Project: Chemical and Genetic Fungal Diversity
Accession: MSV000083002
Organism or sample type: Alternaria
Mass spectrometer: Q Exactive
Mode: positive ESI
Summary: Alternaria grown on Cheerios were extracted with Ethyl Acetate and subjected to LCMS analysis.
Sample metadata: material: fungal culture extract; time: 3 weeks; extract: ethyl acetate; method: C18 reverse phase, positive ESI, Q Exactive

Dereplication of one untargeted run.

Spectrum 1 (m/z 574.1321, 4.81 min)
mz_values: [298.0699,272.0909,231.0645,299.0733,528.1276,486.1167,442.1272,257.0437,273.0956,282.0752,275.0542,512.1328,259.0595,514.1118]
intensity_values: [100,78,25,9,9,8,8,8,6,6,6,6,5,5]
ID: Likely formula C30H23NO11 ([M+H]+, ion C30H24NO11+). (p = 1.00).
Fragment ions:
  528.1276 = C29H22NO9+ (CH2O2 lost)
  514.1118 = C28H20NO9+ (C2H4O2 lost)
  512.1328 = C29H22NO8+ (CH2O3 lost)
  486.1167 = C27H20NO8+ (C3H4O3 lost)
  442.1272 = C26H20NO6+ (C4H4O5 lost)
  298.0699 = C16H12NO5+
  282.0752 = C16H12NO4+
  275.0542 = C14H11O6+
  272.0909 = C15H14NO4+
  259.0595 = C14H11O5+
  257.0437 = C14H9O5+
  231.0645 = C13H11O4+

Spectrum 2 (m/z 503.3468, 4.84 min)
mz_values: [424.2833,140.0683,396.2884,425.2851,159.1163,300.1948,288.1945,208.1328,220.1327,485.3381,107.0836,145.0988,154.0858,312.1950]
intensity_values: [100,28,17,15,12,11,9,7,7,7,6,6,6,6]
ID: Ion formula C29H47N2O5+; adduct and structure open. (p = 0.94).
Fragment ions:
  424.2833 = C27H38NO3+ (C2H9NO2 lost)
  396.2884 = C26H38NO2+ (C3H9NO3 lost)
  312.1950 = C20H26NO2+ (C9H21NO3 lost)
  300.1948 = C19H26NO2+
  288.1945 = C18H26NO2+
  220.1327 = C13H18NO2+
  208.1328 = C12H18NO2+
  159.1163 = C12H15+
  154.0858 = C8H12NO2+

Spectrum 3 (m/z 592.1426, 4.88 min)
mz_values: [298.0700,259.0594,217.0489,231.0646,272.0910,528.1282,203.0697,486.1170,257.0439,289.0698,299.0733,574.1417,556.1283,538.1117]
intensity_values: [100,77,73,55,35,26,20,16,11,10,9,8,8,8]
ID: Likely formula C30H25NO12 ([M+H]+, ion C30H26NO12+). (p = 0.98).
Fragment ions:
  538.1117 = C30H20NO9+ (3 H2O lost)
  528.1282 = C29H22NO9+ (CH2O2 + H2O lost)
  486.1170 = C27H20NO8+ (C3H6O4 lost)
  298.0700 = C16H12NO5+
  289.0698 = C15H13O6+
  272.0910 = C15H14NO4+
  259.0594 = C14H11O5+
  257.0439 = C14H9O5+
  231.0646 = C13H11O4+
  217.0489 = C12H9O4+
  203.0697 = C12H11O3+

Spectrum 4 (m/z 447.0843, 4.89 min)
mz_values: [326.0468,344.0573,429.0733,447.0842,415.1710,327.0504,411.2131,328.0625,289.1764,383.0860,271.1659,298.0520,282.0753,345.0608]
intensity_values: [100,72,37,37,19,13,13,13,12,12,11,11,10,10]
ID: Likely formula C20H18N2O8S ([M+H]+, ion C20H19N2O8S+). (p = 0.97).
Fragment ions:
  447.0842 = C20H19N2O8S+ (precursor)
  429.0733 = C20H17N2O7S+ (H2O lost)
  383.0860 = C19H15N2O7+ (CH4OS lost)
  344.0573 = C17H14NO5S+ (C3H5NO3 lost)
  328.0625 = C17H14NO4S+ (C3H5NO4 lost)
  326.0468 = C17H12NO4S+ (C3H7NO4 lost)
  298.0520 = C16H12NO3S+ (C4H7NO5 lost)
  282.0753 = C16H12NO4+ (C4H7NO4S lost)

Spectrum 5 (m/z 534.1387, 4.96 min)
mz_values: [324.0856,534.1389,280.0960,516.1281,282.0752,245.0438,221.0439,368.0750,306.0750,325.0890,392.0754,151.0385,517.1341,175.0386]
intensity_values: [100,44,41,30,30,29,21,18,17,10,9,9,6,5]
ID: Tentative composition C28H24NO10+. (p = 0.81).
Fragment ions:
  534.1389 = C28H24NO10+ (precursor)
  516.1281 = C28H22NO9+ (H2O lost)
  392.0754 = C21H14NO7+ (C7H10O3 lost)
  368.0750 = C19H14NO7+ (C9H10O3 lost)
  324.0856 = C18H14NO5+
  306.0750 = C18H12NO4+
  282.0752 = C16H12NO4+
  280.0960 = C17H14NO3+
  245.0438 = C13H9O5+
  221.0439 = C11H9O5+
  175.0386 = C10H7O3+
  151.0385 = C8H7O3+

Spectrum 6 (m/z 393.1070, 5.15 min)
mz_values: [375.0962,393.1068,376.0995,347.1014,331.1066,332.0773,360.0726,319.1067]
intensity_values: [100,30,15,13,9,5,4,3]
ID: Ion formula C21H17N2O6+; adduct and structure open. (p = 0.96).
Fragment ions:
  393.1068 = C21H17N2O6+ (precursor)
  375.0962 = C21H15N2O5+ (H2O lost)
  347.1014 = C20H15N2O4+ (CH2O2 lost)
  331.1066 = C20H15N2O3+ (CH2O3 lost)

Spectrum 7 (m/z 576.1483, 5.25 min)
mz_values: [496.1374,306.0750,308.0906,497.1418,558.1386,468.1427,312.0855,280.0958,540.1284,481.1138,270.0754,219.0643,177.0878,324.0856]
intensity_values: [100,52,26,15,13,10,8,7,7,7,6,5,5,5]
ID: Likely formula C30H25NO11 ([M+H]+, ion C30H26NO11+). (p = 0.99).
Fragment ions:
  558.1386 = C30H24NO10+ (H2O lost)
  540.1284 = C30H22NO9+ (2 H2O lost)
  496.1374 = C29H22NO7+ (CH4O4 lost)
  468.1427 = C28H22NO6+ (C2H4O5 lost)
  324.0856 = C18H14NO5+
  312.0855 = C17H14NO5+
  308.0906 = C18H14NO4+
  306.0750 = C18H12NO4+
  280.0958 = C17H14NO3+
  270.0754 = C15H12NO4+
  219.0643 = C12H11O4+

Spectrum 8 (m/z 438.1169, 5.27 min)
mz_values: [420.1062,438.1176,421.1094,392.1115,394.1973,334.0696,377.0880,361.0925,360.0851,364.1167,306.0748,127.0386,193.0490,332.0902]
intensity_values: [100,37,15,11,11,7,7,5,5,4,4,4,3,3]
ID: Ion formula C23H20NO8+; adduct and structure open. (p = 0.99).
Fragment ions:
  438.1176 = C23H20NO8+ (precursor)
  420.1062 = C23H18NO7+ (H2O lost)
  392.1115 = C22H18NO6+ (CH2O2 lost)
  364.1167 = C21H18NO5+ (C2H2O3 lost)
  360.0851 = C21H14NO5+ (C2H6O3 lost)
  334.0696 = C19H12NO5+ (C4H8O3 lost)
